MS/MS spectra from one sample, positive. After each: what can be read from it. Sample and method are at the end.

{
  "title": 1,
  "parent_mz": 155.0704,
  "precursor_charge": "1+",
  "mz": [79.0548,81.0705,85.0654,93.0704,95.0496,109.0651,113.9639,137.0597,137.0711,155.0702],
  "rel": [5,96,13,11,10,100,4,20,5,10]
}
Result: The ion is C8H11O3+. Eluted at 1.4 min.
Fragment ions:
79.0548: C6H7+ loss of C2H4O3
81.0705: C6H9+ loss of C2H2O3
85.0654: C5H9O+ loss of C3H2O2
93.0704: C7H9+ loss of CH2O3
95.0496: C6H7O+ loss of C2H4O2
109.0651: C7H9O+ loss of CH2O2
137.0597: C8H9O2+ loss of H2O
155.0702: C8H11O3+ (precursor)

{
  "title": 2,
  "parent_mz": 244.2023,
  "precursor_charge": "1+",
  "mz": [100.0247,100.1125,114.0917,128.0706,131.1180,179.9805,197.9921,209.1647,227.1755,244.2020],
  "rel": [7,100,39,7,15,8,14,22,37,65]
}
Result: C12H26N3O2+; most likely C12H25N3O2 as [M+H]+. No structure assigned. Eluted at 0.9 min.
Chance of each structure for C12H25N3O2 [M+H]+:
N'-(6-aminohexyl)hexanediamide, NCCCCCCNC(=O)CCCCC(N)=O: 0.52
none of these: 0.48
Fragment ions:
100.1125: C6H14N+ loss of C6H12N2O2
114.0917: C6H12NO+ loss of C6H14N2O
128.0706: C6H10NO2+ loss of C6H16N2
131.1180: C6H15N2O+ loss of C6H11NO
209.1647: C12H21N2O+ loss of H2O + NH3
227.1755: C12H23N2O2+ loss of NH3
244.2020: C12H26N3O2+ (precursor)

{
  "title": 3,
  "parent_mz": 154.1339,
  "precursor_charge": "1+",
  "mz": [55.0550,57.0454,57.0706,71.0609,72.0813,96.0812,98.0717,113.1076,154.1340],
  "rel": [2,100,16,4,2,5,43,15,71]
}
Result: C8H16N3+; most likely C8H15N3 as [M+H]+. No structure assigned. Eluted at 0.1 min.
Fragment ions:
57.0454: C2H5N2+ loss of C6H11N
57.0706: C4H9+ loss of C4H7N3
71.0609: C3H7N2+ loss of C5H9N
96.0812: C6H10N+ loss of C2H6N2
98.0717: C4H8N3+ loss of C4H8
113.1076: C6H13N2+ loss of C2H3N
154.1340: C8H16N3+ (precursor)

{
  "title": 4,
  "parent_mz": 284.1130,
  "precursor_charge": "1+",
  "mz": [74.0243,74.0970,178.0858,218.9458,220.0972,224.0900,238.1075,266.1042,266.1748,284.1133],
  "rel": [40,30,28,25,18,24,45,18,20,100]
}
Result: C13H18NO6+; most likely C13H17NO6 as [M+H]+. No structure assigned. Class: Carboxylic acids and derivatives. Eluted at 1.3 min.
Chance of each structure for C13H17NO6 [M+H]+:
CC1(C)CC(=O)C(C=NC(CC(=O)O)C(=O)O)C(=O)C1: 0.10
CC(=CC=CC(=O)O)C1CNC(C(=O)O)C1CC(=O)O (in silico): 0.09
none of these: 0.81
Fragment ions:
74.0243: C2H4NO2+
74.0970: C4H12N+
178.0858: C10H12NO2+ loss of C3H6O4
220.0972: C12H14NO3+ loss of CH2O2 + H2O
238.1075: C12H16NO4+ loss of CH2O2
284.1133: C13H18NO6+ (precursor)

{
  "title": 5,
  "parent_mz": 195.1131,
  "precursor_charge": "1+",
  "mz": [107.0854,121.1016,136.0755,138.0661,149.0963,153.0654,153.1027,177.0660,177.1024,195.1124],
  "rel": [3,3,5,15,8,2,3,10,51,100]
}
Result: The ion is C10H15N2O2+. Eluted at 0.9 min.
Fragment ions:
107.0854: C8H11+ loss of C2H4N2O2
121.1016: C9H13+ loss of CH2N2O2
136.0755: C8H10NO+ loss of C2H5NO
153.0654: C7H9N2O2+ loss of C3H6
153.1027: C8H13N2O+ loss of C2H2O
177.1024: C10H13N2O+ loss of H2O
195.1124: C10H15N2O2+ (precursor)

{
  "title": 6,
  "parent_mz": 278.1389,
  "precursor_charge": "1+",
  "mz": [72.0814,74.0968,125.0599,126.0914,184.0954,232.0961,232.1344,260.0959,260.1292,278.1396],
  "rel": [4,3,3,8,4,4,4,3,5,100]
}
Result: The ion is C15H20NO4+. Eluted at 1.3 min.
Fragment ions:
72.0814: C4H10N+
74.0968: C4H12N+
125.0599: C7H9O2+ loss of C8H11NO2
126.0914: C7H12NO+ loss of C8H8O3
232.1344: C14H18NO2+ loss of CH2O2
260.1292: C15H18NO3+ loss of H2O
278.1396: C15H20NO4+ (precursor)

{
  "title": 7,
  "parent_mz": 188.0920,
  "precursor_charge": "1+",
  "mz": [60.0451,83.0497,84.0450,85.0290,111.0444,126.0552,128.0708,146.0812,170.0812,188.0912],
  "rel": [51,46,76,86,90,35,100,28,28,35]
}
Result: The ion is C8H14NO4+. Eluted at 0.9 min.
Fragment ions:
60.0451: C2H6NO+ loss of C6H8O3
83.0497: C5H7O+ loss of C3H7NO3
84.0450: C4H6NO+ loss of C4H8O3
85.0290: C4H5O2+ loss of C4H9NO2
111.0444: C6H7O2+ loss of C2H7NO2
126.0552: C6H8NO2+ loss of C2H6O2
128.0708: C6H10NO2+ loss of C2H4O2
146.0812: C6H12NO3+ loss of C2H2O
170.0812: C8H12NO3+ loss of H2O
188.0912: C8H14NO4+ (precursor)

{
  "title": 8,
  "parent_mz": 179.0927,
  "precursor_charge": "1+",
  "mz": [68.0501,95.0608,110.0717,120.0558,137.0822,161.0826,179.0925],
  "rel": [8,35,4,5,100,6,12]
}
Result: The ion is C8H11N4O+. Eluted at 0.1 min.
Fragment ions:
68.0501: C4H6N+ loss of C4H5N3O
95.0608: C5H7N2+ loss of C3H4N2O
120.0558: C6H6N3+ loss of C2H5NO
137.0822: C6H9N4+ loss of C2H2O
161.0826: C8H9N4+ loss of H2O
179.0925: C8H11N4O+ (precursor)

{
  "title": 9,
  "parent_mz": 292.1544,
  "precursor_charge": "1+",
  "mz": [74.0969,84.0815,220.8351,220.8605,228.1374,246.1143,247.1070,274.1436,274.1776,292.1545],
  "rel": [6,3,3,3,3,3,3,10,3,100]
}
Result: The ion is C16H22NO4+. Eluted at 1.4 min.
Fragment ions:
74.0969: C4H12N+
84.0815: C5H10N+
274.1436: C16H20NO3+ loss of H2O
292.1545: C16H22NO4+ (precursor)

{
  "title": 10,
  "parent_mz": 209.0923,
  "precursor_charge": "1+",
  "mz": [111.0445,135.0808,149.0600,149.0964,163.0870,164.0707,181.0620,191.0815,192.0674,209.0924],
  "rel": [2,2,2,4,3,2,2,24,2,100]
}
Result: The ion is C10H13N2O3+. Eluted at 1.3 min.
Chance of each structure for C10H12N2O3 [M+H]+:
Allobarbital, C=CCC1(CC=C)C(=O)NC(=O)NC1=O: 0.36
none of these: 0.64
Fragment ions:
111.0445: C6H7O2+ loss of C4H6N2O
135.0808: C9H11O+ loss of CH2N2O2
149.0600: C9H9O2+ loss of CH4N2O
163.0870: C9H11N2O+ loss of CH2O2
164.0707: C9H10NO2+ loss of CH3NO
181.0620: C8H9N2O3+ loss of C2H4
191.0815: C10H11N2O2+ loss of H2O
209.0924: C10H13N2O3+ (precursor)

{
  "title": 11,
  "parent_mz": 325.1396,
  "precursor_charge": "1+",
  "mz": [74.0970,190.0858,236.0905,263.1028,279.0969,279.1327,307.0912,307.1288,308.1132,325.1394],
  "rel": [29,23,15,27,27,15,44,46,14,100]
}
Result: The ion is C15H21N2O6+. Eluted at 1.5 min.
Fragment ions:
74.0970: C4H12N+
190.0858: C11H12NO2+ loss of C4H9NO4
263.1028: C13H15N2O4+ loss of C2H6O2
307.1288: C15H19N2O5+ loss of H2O
308.1132: C15H18NO6+ loss of NH3
325.1394: C15H21N2O6+ (precursor)

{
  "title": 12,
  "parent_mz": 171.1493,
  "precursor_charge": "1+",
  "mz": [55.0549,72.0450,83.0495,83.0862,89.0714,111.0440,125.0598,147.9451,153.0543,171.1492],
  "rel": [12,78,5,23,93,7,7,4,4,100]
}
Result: C9H19N2O+; most likely C9H18N2O as [M+H]+. No structure assigned. Eluted at 1.3 min.
Chance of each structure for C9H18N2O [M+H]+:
3-Cyclohexyl-1,1-dimethylurea, CN(C)C(=O)NC1CCCCC1: 0.14
none of these: 0.86
Fragment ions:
55.0549: C4H7+ loss of C5H12N2O
72.0450: C3H6NO+ loss of C6H13N
83.0495: C5H7O+ loss of C4H12N2
83.0862: C6H11+ loss of C3H8N2O
89.0714: C3H9N2O+ loss of C6H10
171.1492: C9H19N2O+ (precursor)

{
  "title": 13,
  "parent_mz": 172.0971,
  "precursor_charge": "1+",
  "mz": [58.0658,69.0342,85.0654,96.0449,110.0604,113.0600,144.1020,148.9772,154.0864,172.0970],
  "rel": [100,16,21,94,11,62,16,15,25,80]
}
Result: The ion is C8H14NO3+. Eluted at 1.1 min.
Fragment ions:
58.0658: C3H8N+ loss of C5H6O3
69.0342: C4H5O+ loss of C4H9NO2
85.0654: C5H9O+ loss of C3H5NO2
96.0449: C5H6NO+ loss of C3H8O2
110.0604: C6H8NO+ loss of C2H6O2
113.0600: C6H9O2+ loss of C2H5NO
144.1020: C7H14NO2+ loss of CO
154.0864: C8H12NO2+ loss of H2O
172.0970: C8H14NO3+ (precursor)

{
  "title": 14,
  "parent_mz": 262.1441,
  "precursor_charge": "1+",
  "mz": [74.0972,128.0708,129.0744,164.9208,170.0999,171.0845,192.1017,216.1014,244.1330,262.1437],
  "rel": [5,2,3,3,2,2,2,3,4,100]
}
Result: The ion is C15H20NO3+. Eluted at 1.0 min.
Fragment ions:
74.0972: C4H12N+ loss of C11H8O3
128.0708: C6H10NO2+ loss of C9H10O
192.1017: C11H14NO2+ loss of C4H6O
244.1330: C15H18NO2+ loss of H2O
262.1437: C15H20NO3+ (precursor)

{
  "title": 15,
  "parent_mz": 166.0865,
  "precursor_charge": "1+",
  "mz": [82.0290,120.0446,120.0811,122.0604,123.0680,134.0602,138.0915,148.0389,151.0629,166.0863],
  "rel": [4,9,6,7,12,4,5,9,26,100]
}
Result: The ion is C9H12NO2+. Eluted at 1.3 min.
Fragment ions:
82.0290: C4H4NO+ loss of C5H8O
120.0446: C7H6NO+ loss of C2H6O
120.0811: C8H10N+ loss of CH2O2
122.0604: C7H8NO+ loss of C2H4O
123.0680: C7H9NO+•
134.0602: C8H8NO+ loss of CH4O
138.0915: C8H12NO+ loss of CO
151.0629: C8H9NO2+•
166.0863: C9H12NO2+ (precursor)

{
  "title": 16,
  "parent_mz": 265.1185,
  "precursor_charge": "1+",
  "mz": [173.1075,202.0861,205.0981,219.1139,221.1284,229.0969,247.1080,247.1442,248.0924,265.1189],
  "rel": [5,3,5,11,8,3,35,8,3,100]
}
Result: The ion is C13H17N2O4+. Eluted at 1.5 min.
Fragment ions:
173.1075: C11H13N2+ loss of C2H4O4
202.0861: C12H12NO2+ loss of CH5NO2
205.0981: C11H13N2O2+ loss of C2H4O2
219.1139: C12H15N2O2+ loss of CH2O2
221.1284: C12H17N2O2+ loss of CO2
229.0969: C13H13N2O2+ loss of 2 H2O
247.1080: C13H15N2O3+ loss of H2O
248.0924: C13H14NO4+ loss of NH3
265.1189: C13H17N2O4+ (precursor)

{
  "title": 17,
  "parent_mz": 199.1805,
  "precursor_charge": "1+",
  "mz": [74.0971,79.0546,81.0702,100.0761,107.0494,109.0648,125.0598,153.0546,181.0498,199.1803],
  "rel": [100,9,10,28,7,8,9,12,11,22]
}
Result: C11H23N2O+; most likely C11H22N2O as [M+H]+. No structure assigned. Eluted at 0.4 min.
Chance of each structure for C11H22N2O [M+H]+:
3-cyclohexyl-1,1-diethylurea, CCN(CC)C(=O)NC1CCCCC1: 0.29
none of these: 0.71
Fragment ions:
74.0971: C4H12N+ loss of C7H11NO
79.0546: C6H7+ loss of C5H16N2O
81.0702: C6H9+ loss of C5H14N2O
100.0761: C5H10NO+ loss of C6H13N
107.0494: C7H7O+ loss of C4H16N2
109.0648: C7H9O+ loss of C4H14N2
199.1803: C11H23N2O+ (precursor)

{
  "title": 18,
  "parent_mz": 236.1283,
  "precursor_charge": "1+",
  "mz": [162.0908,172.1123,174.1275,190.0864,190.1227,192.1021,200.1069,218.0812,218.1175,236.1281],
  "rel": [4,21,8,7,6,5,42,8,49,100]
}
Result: C13H18NO3+; most likely C13H17NO3 as [M+H]+. No structure assigned. Eluted at 1.4 min.
Chance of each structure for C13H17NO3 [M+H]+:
Virosine B, O=C1C=C2CC3C(O)CC2(O1)C1CCCCN31: 0.08
O=C1C=C2CC(O)C3CC2(O1)C1CCCCN31: 0.04
none of these: 0.88
Fragment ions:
162.0908: C10H12NO+ loss of C3H6O2
172.1123: C12H14N+ loss of CH2O2 + H2O
174.1275: C12H16N+ loss of CH2O3
190.0864: C11H12NO2+ loss of C2H6O
190.1227: C12H16NO+ loss of CH2O2
192.1021: C11H14NO2+ loss of C2H4O
200.1069: C13H14NO+ loss of 2 H2O
218.1175: C13H16NO2+ loss of H2O
236.1281: C13H18NO3+ (precursor)

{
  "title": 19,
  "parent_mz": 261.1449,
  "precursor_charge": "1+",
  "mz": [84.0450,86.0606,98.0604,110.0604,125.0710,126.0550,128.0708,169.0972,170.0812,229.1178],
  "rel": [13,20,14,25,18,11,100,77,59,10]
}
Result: C11H21N2O5+; most likely C11H20N2O5 as [M+H]+. No structure assigned. Eluted at 1.0 min.
Fragment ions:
84.0450: C4H6NO+ loss of C7H15NO4
86.0606: C4H8NO+ loss of C7H13NO4
98.0604: C5H8NO+ loss of C6H13NO4
110.0604: C6H8NO+ loss of C5H13NO4
125.0710: C6H9N2O+ loss of C5H12O4
126.0550: C6H8NO2+ loss of C5H13NO3
128.0708: C6H10NO2+ loss of C5H11NO3
169.0972: C8H13N2O2+ loss of C3H8O3
170.0812: C8H12NO3+ loss of C3H9NO2

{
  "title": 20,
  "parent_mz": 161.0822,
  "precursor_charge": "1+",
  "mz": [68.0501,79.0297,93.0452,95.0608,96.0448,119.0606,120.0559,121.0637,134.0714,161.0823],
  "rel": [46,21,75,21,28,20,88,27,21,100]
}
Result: The ion is C8H9N4+. Eluted at 0.0 min.
Fragment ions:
68.0501: C4H6N+ loss of C4H3N3
79.0297: C4H3N2+ loss of C4H6N2
93.0452: C5H5N2+ loss of C3H4N2
95.0608: C5H7N2+ loss of C3H2N2
119.0606: C7H7N2+ loss of CH2N2
120.0559: C6H6N3+ loss of C2H3N
121.0637: C6H7N3+•
134.0714: C7H8N3+ loss of HCN
161.0823: C8H9N4+ (precursor)

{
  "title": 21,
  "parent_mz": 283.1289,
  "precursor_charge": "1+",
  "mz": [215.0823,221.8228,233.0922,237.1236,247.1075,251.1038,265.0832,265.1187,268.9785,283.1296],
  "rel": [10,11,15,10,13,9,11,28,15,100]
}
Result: The ion is C13H19N2O5+. Eluted at 1.3 min.
Fragment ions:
215.0823: C12H11N2O2+ loss of CH8O3
233.0922: C12H13N2O3+ loss of CH6O2
237.1236: C12H17N2O3+ loss of CH2O2
247.1075: C13H15N2O3+ loss of 2 H2O
251.1038: C12H15N2O4+ loss of CH4O
265.1187: C13H17N2O4+ loss of H2O
283.1296: C13H19N2O5+ (precursor)

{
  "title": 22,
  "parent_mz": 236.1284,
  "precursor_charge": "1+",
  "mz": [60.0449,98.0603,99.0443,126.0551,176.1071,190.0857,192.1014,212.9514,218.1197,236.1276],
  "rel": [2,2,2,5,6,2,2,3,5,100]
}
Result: The ion is C13H18NO3+. Eluted at 0.8 min.
Fragment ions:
60.0449: C2H6NO+ loss of C11H12O2
98.0603: C5H8NO+ loss of C8H10O2
99.0443: C5H7O2+ loss of C8H11NO
126.0551: C6H8NO2+ loss of C7H10O
176.1071: C11H14NO+ loss of C2H4O2
192.1014: C11H14NO2+ loss of C2H4O
236.1276: C13H18NO3+ (precursor)

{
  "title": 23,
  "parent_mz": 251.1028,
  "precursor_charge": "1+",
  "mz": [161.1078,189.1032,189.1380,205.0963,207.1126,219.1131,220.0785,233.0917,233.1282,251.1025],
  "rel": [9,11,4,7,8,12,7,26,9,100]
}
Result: The ion is C12H15N2O4+. Eluted at 1.3 min.
Fragment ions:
161.1078: C10H13N2+ loss of C2H2O4
189.1032: C11H13N2O+ loss of CH2O3
207.1126: C11H15N2O2+ loss of CO2
233.0917: C12H13N2O3+ loss of H2O
251.1025: C12H15N2O4+ (precursor)

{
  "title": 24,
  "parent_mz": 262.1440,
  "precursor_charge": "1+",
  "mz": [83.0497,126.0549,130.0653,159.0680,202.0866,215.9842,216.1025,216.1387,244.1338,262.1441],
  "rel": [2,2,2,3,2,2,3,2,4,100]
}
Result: The ion is C15H20NO3+. Eluted at 1.5 min.
Fragment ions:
83.0497: C5H7O+ loss of C10H13NO2
126.0549: C6H8NO2+ loss of C9H12O
130.0653: C9H8N+ loss of C6H12O3
159.0680: C10H9NO+•
202.0866: C12H12NO2+ loss of C3H8O
216.1025: C13H14NO2+ loss of C2H6O
216.1387: C14H18NO+ loss of CH2O2
244.1338: C15H18NO2+ loss of H2O
262.1441: C15H20NO3+ (precursor)

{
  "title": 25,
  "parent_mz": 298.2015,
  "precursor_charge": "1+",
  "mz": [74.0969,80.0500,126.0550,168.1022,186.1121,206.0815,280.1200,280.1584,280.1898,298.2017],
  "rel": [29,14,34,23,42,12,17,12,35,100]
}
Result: The ion is C16H28NO4+. Eluted at 1.5 min.
Fragment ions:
74.0969: C4H12N+
80.0500: C5H6N+
126.0550: C6H8NO2+ loss of C10H20O2
168.1022: C9H14NO2+ loss of C7H14O2
186.1121: C9H16NO3+ loss of C7H12O
298.2017: C16H28NO4+ (precursor)

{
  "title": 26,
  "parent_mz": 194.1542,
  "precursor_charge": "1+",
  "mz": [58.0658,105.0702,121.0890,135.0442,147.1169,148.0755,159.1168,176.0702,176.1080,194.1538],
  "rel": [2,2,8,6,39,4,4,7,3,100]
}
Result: The ion is C12H20NO+. Eluted at 1.2 min.
Fragment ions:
58.0658: C3H8N+ loss of C9H12O
105.0702: C8H9+ loss of C4H11NO
121.0890: C8H11N+•
147.1169: C11H15+ loss of CH5NO
159.1168: C12H15+ loss of H2O + NH3
194.1538: C12H20NO+ (precursor)

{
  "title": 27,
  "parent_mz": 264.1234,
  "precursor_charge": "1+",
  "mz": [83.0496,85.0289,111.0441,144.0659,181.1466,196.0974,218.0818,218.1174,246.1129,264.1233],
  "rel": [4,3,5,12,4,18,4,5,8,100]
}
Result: The ion is C14H18NO4+. Eluted at 1.1 min.
Fragment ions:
83.0496: C5H7O+ loss of C9H11NO3
85.0289: C4H5O2+ loss of C10H13NO2
111.0441: C6H7O2+ loss of C8H11NO2
144.0659: C6H10NO3+ loss of C8H8O
196.0974: C10H14NO3+ loss of C4H4O
218.0818: C12H12NO3+ loss of C2H6O
218.1174: C13H16NO2+ loss of CH2O2
246.1129: C14H16NO3+ loss of H2O
264.1233: C14H18NO4+ (precursor)

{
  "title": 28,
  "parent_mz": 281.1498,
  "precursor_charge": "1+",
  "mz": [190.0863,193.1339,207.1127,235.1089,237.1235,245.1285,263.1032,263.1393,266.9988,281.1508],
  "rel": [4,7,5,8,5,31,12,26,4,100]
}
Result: The ion is C14H21N2O4+. Eluted at 1.4 min.
Fragment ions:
190.0863: C11H12NO2+ loss of C3H9NO2
193.1339: C11H17N2O+ loss of C3H4O3
207.1127: C11H15N2O2+ loss of C3H6O2
235.1089: C12H15N2O3+ loss of C2H6O
237.1235: C12H17N2O3+ loss of C2H4O
245.1285: C14H17N2O2+ loss of 2 H2O
263.1393: C14H19N2O3+ loss of H2O
281.1508: C14H21N2O4+ (precursor)

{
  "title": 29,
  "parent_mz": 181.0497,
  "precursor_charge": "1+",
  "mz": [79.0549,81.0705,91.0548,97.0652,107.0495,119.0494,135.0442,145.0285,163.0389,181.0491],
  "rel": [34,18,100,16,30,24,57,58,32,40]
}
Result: The ion is C9H9O4+. Eluted at 1.1 min.
Fragment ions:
79.0549: C6H7+ loss of C3H2O4
81.0705: C6H9+ loss of C3O4
91.0548: C7H7+ loss of C2H2O4
97.0652: C6H9O+ loss of C3O3
107.0495: C7H7O+ loss of C2H2O3
119.0494: C8H7O+ loss of CH2O3
135.0442: C8H7O2+ loss of CH2O2
145.0285: C9H5O2+ loss of 2 H2O
163.0389: C9H7O3+ loss of H2O
181.0491: C9H9O4+ (precursor)

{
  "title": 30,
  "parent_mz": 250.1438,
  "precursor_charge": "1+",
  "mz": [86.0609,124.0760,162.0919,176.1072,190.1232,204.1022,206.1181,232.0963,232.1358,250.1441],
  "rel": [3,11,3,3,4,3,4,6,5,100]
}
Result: The ion is C14H20NO3+. Eluted at 1.4 min.
Fragment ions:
86.0609: C4H8NO+ loss of C10H12O2
124.0760: C7H10NO+ loss of C7H10O2
162.0919: C10H12NO+ loss of C4H8O2
176.1072: C11H14NO+ loss of C3H6O2
190.1232: C12H16NO+ loss of C2H4O2
204.1022: C12H14NO2+ loss of C2H6O
206.1181: C12H16NO2+ loss of C2H4O
250.1441: C14H20NO3+ (precursor)

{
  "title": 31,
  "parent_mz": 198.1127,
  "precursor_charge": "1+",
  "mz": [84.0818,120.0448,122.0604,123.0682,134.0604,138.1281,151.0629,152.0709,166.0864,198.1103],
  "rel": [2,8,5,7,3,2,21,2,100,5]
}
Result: C10H16NO3+; most likely C10H15NO3 as [M+H]+. No structure assigned. Eluted at 1.3 min.
Fragment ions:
120.0448: C7H6NO+ loss of C3H10O2
122.0604: C7H8NO+ loss of C3H8O2
151.0629: C8H9NO2+•
166.0864: C9H12NO2+ loss of CH4O

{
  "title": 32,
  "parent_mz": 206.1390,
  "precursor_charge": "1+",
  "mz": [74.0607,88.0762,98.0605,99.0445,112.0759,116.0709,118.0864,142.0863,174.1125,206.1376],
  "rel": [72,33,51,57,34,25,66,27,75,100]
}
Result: The ion is C9H20NO4+. Eluted at 0.8 min.
Fragment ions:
74.0607: C3H8NO+ loss of C6H12O3
88.0762: C4H10NO+ loss of C5H10O3
98.0605: C5H8NO+ loss of C4H12O3
99.0445: C5H7O2+ loss of C4H13NO2
112.0759: C6H10NO+ loss of C3H10O3
116.0709: C5H10NO2+ loss of C4H10O2
118.0864: C5H12NO2+ loss of C4H8O2
142.0863: C7H12NO2+ loss of C2H8O2
174.1125: C8H16NO3+ loss of CH4O
206.1376: C9H20NO4+ (precursor)

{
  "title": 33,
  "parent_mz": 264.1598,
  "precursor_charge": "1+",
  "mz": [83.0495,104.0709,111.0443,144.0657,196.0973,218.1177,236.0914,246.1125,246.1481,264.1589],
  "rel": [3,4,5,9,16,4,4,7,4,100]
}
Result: The ion is C15H22NO3+. Eluted at 1.1 min.
Fragment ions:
83.0495: C5H7O+ loss of C10H15NO2
104.0709: C4H10NO2+ loss of C11H12O
111.0443: C6H7O2+ loss of C9H15NO
144.0657: C6H10NO3+ loss of C9H12
196.0973: C10H14NO3+ loss of C5H8
218.1177: C13H16NO2+ loss of C2H6O
264.1589: C15H22NO3+ (precursor)

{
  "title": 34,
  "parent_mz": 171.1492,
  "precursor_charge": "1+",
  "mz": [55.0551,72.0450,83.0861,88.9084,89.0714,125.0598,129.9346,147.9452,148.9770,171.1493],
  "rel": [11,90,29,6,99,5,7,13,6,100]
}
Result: C9H19N2O+; most likely C9H18N2O as [M+H]+. No structure assigned. Eluted at 0.4 min.
Chance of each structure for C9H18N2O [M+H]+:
3-Cyclohexyl-1,1-dimethylurea, CN(C)C(=O)NC1CCCCC1: 0.43
none of these: 0.57
Fragment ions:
55.0551: C4H7+ loss of C5H12N2O
72.0450: C3H6NO+ loss of C6H13N
83.0861: C6H11+ loss of C3H8N2O
89.0714: C3H9N2O+ loss of C6H10
171.1493: C9H19N2O+ (precursor)

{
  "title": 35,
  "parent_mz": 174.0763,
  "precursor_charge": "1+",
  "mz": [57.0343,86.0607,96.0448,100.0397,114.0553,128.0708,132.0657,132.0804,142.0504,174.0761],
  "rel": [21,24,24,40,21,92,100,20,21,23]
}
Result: The ion is C7H12NO4+. Eluted at 1.3 min.
Fragment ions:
57.0343: C3H5O+ loss of C4H7NO3
86.0607: C4H8NO+ loss of C3H4O3
96.0448: C5H6NO+ loss of C2H6O3
100.0397: C4H6NO2+ loss of C3H6O2
114.0553: C5H8NO2+ loss of C2H4O2
128.0708: C6H10NO2+ loss of CH2O2
132.0657: C5H10NO3+ loss of C2H2O
142.0504: C6H8NO3+ loss of CH4O
174.0761: C7H12NO4+ (precursor)

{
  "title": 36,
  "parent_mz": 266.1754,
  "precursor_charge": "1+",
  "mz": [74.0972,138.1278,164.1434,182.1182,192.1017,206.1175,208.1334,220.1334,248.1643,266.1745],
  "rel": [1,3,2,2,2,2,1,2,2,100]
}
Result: The ion is C15H24NO3+. Eluted at 1.1 min.
Fragment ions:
74.0972: C4H12N+ loss of C11H12O3
138.1278: C9H16N+ loss of C6H8O3
164.1434: C11H18N+ loss of C4H6O3
182.1182: C10H16NO2+ loss of C5H8O
192.1017: C11H14NO2+ loss of C4H10O
206.1175: C12H16NO2+ loss of C3H8O
208.1334: C12H18NO2+ loss of C3H6O
220.1334: C13H18NO2+ loss of C2H6O
248.1643: C15H22NO2+ loss of H2O
266.1745: C15H24NO3+ (precursor)

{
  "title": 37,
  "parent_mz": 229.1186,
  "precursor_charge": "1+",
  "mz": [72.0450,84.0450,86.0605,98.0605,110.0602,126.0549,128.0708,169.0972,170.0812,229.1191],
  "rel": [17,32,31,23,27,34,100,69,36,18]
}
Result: The ion is C10H17N2O4+. Eluted at 1.0 min.
Chance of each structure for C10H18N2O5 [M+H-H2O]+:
CC(=O)NC1C(O)OC(C)C(O)C1NC(C)=O: 0.07
2,4-diacetamido-2,4,6-trideoxy-altrose, CC(=O)NC1C(C)OC(O)C(NC(C)=O)C1O: 0.05
none of these: 0.88
Fragment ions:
72.0450: C3H6NO+ loss of C7H11NO3
84.0450: C4H6NO+ loss of C6H11NO3
86.0605: C4H8NO+ loss of C6H9NO3
98.0605: C5H8NO+ loss of C5H9NO3
110.0602: C6H8NO+ loss of C4H9NO3
126.0549: C6H8NO2+ loss of C4H9NO2
128.0708: C6H10NO2+ loss of C4H7NO2
169.0972: C8H13N2O2+ loss of C2H4O2
170.0812: C8H12NO3+ loss of C2H5NO
229.1191: C10H17N2O4+ (precursor)

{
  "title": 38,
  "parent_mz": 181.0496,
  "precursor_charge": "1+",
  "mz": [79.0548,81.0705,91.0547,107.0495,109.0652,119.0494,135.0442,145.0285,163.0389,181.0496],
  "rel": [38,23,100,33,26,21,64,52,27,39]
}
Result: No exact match. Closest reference: Cantharidin, CC12C(=O)OC(=O)C1(C)C1CCC2O1 ([M+H]+ 197.0808), shifted by -16.0313 (-CH4). Formula C9H8O4, [M+H]+. The link is tentative. Eluted at 0.3 min.
Fragment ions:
79.0548: C6H7+ loss of C3H2O4
81.0705: C6H9+ loss of C3O4
91.0547: C7H7+ loss of C2H2O4
107.0495: C7H7O+ loss of C2H2O3
109.0652: C7H9O+ loss of C2O3
135.0442: C8H7O2+ loss of CH2O2
163.0389: C9H7O3+ loss of H2O
181.0496: C9H9O4+ (precursor)

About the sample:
Source given for the study: environmental samples
Acquired on: Q Exactive
Study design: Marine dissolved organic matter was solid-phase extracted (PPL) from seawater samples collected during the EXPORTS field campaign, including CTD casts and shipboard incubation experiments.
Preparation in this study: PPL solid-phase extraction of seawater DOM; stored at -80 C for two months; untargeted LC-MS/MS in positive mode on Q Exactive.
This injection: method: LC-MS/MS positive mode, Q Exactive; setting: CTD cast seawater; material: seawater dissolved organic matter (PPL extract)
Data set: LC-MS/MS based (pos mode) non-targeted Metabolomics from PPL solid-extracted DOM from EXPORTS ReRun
Tags: dom, EXPORTS, Marine Metabolomics
MassIVE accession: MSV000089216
